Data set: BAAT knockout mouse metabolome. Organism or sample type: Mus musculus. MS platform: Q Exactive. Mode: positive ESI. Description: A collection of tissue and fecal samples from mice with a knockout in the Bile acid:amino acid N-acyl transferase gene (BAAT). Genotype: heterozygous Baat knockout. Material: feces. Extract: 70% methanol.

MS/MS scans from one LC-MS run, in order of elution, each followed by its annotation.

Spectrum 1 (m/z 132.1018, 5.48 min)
(69.0698 4)
(86.0963 100) C5H12N+ (loss of CH2O2)
(88.0041 12)
(89.0019 6)
(97.0094 11)
(98.0067 7)
(132.1015 3) C6H14NO2+ precursor
Call: C6H14NO2+; most likely C6H13NO2 as [M+H]+. No structure assigned. Likely class: Carboxylic acids and derivatives. (p = 1.00).
Chance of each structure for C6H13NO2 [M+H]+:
  Leucine, CC(C)CC(N)C(=O)O (13%)
  Isoleucine, CCC(C)C(N)C(=O)O (6%)
  Norleucine, CCCCC(N)C(=O)O (4%)
  not listed (77%)

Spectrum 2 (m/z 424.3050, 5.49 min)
(81.0697 5) C6H9+
(93.0699 4) C7H9+
(95.0856 5) C7H11+
(105.0698 5) C8H9+
(107.0854 7) C8H11+
(119.0854 5) C9H11+
(123.0804 4) C8H11O+
(133.1010 5) C10H13+
(145.1008 7) C11H13+
(157.1012 4) C12H13+
(159.1163 7) C12H15+
(171.1165 4) C13H15+
(183.1169 4) C14H15+
(197.1323 4) C15H17+
(199.1482 4) C15H19+
(211.1476 7) C16H19+
(225.1636 4)
(335.2363 10) C24H31O+ (loss of H11NO4)
(353.2467 33) C24H33O2+ (loss of H9NO3)
(371.2573 100) C24H35O3+ (loss of 2 H2O + NH3)
(389.2678 5)
(424.3077 14) C24H42NO5+ precursor
Call: [M+NH4]+, C24H38O5, C1(=O)CCC2(C)C(C1)CC(O)C1C2CC(O)C2(C)C(C(C)CCC(=O)O)CCC12, 3-Dehydrocholic acid [level 2]

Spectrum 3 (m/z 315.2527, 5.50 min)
(55.0544 17) C4H7+
(57.0701 10) C4H9+
(67.0542 16) C5H7+
(69.0699 36) C5H9+
(79.0541 12) C6H7+
(81.0699 32) C6H9+
(93.0698 29) C7H9+
(95.0854 22) C7H11+
(97.0648 14) C6H9O+
(97.1010 19) C7H13+
(107.0852 10) C8H11+
(109.1011 5) C8H13+
(111.1166 8) C8H15+
(121.1011 56) C9H13+ (loss of C9H22O4)
(131.0854 7) C10H11+ (loss of C8H24O4)
(139.1118 56) C9H15O+ (loss of C9H20O3)
(149.0961 10) C10H13O+ (loss of C8H22O3)
(157.1222 5) C9H17O2+ (loss of C9H18O2)
(185.1170 9) C10H17O3+ (loss of C8H18O)
(203.1276 100) C10H19O4+ (loss of C8H16)
(259.1900 40) C14H27O4+ (loss of C4H8)
(279.2303 11)
Call: C18H34O4, seen as [M+H]+; assigned to Dibutyl sebacate, CCCCOC(=O)CCCCCCCCC(=O)OCCCC. Likely class: Fatty Acyls. (p = 0.90).
Chance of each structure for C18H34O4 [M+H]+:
  Dibutyl sebacate, CCCCOC(=O)CCCCCCCCC(=O)OCCCC (90%)
  not listed (10%)

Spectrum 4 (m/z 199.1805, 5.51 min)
(55.0544 7) C4H7+ (loss of C7H16N2O)
(72.0444 9) C3H6NO+ (loss of C8H17N)
(74.0963 100) C4H12N+ (loss of C7H11NO)
(83.0855 6) C6H11+ (loss of C5H12N2O)
(91.0639 3)
(100.0756 29) C5H10NO+ (loss of C6H13N)
(117.1021 3)
(199.1798 31) C11H23N2O+ precursor
Call: C11H23N2O+; most likely C11H22N2O as [M+H]+. No structure assigned. Likely class: Organic carbonic acids and derivatives. (p = 0.96).
Chance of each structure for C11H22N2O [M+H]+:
  3-cyclohexyl-1,1-diethylurea, CCN(CC)C(=O)NC1CCCCC1 (20%)
  not listed (80%)

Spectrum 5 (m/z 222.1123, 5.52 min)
(58.0653 60) C3H8N+ (loss of C9H8O3)
(59.0731 12)
(60.0808 3) C3H10N+ (loss of C9H6O3)
(91.0589 5)
(91.0644 8)
(93.0693 3) C7H9+ (loss of C5H7NO3)
(107.0492 15) C7H7O+ (loss of C5H9NO2)
(111.9681 4)
(118.0412 15) C8H6O+•
(119.0491 57) C8H7O+ (loss of C4H9NO2)
(135.0439 44) C8H7O2+ (loss of C4H9NO)
(163.0390 22) C9H7O3+ (loss of C3H9N)
(178.1225 37) C11H16NO+ (loss of CO2)
(222.1122 100) C12H16NO3+ precursor
Call: The ion is C12H16NO3+. (p = 1.00)

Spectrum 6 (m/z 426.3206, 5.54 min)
(81.0698 7) C6H9+
(93.0699 6) C7H9+
(95.0855 7) C7H11+
(105.0699 8) C8H9+
(107.0854 7) C8H11+
(119.0855 9) C9H11+
(131.0853 5) C10H11+
(133.1009 8) C10H13+
(145.1011 9) C11H13+
(147.1171 5) C11H15+
(157.1011 5) C12H13+
(159.1167 10) C12H15+
(171.1166 4) C13H15+
(185.1325 5) C14H17+
(199.1479 7) C15H19+
(213.1633 10) C16H21+
(227.1781 4)
(239.1791 5)
(245.1529 4)
(337.2513 6) C24H33O+ (loss of H11NO4)
(355.2625 100) C24H35O2+ (loss of H9NO3)
(373.2729 44) C24H37O3+ (loss of 2 H2O + NH3)
Call: [M+NH4]+, C24H40O5, C1C(O)CCC2(C)C1CC(O)C1C2CC(O)C2(C)C(C(C)CCC(=O)O)CCC12, cholic acid [level 2]

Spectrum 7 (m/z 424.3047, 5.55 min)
(57.9306 4)
(70.0652 40)
(81.0699 9) C6H9+
(86.0962 10)
(99.0445 6) C5H7O2+
(105.0698 8) C8H9+
(107.0856 5) C8H11+
(116.0707 8)
(119.0847 6) C9H11+
(121.1013 9) C9H13+
(131.0847 7) C10H11+
(157.1018 7) C12H13+
(159.1170 11) C12H15+
(164.1172 5)
(211.1482 6) C16H19+
(213.1233 37)
(274.9113 5)
(335.2368 8) C24H31O+ (loss of H11NO4)
(353.2463 31) C24H33O2+ (loss of H9NO3)
(371.2576 100) C24H35O3+ (loss of 2 H2O + NH3)
(414.8015 6)
(424.2998 10)
Call: The ion is C24H42NO5+. (p = 0.98)

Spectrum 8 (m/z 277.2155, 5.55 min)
(55.0181 10) C3H3O+
(55.0544 27) C4H7+
(67.0542 37) C5H7+
(69.0698 17) C5H9+
(71.0855 14) C5H11+
(79.0542 38) C6H7+ (loss of C12H22O2)
(81.0698 38) C6H9+ (loss of C12H20O2)
(91.0543 24) C7H7+ (loss of C11H22O2)
(93.0698 55) C7H9+ (loss of C11H20O2)
(95.0488 10) C6H7O+ (loss of C12H22O)
(95.0854 14) C7H11+ (loss of C11H18O2)
(99.0804 11) C6H11O+ (loss of C12H18O)
(105.0698 17) C8H9+ (loss of C10H20O2)
(107.0854 30) C8H11+ (loss of C10H18O2)
(119.0852 15) C9H11+ (loss of C9H18O2)
(121.1013 14) C9H13+ (loss of C9H16O2)
(133.1013 12) C10H13+ (loss of C8H16O2)
(135.1167 20) C10H15+ (loss of C8H14O2)
(149.1320 10) C11H17+ (loss of C7H12O2)
(157.0491 9)
(259.2046 16) C18H27O+ (loss of H2O)
(277.2159 100) C18H29O2+ precursor
Call: The ion is C18H29O2+. (p = 1.00)
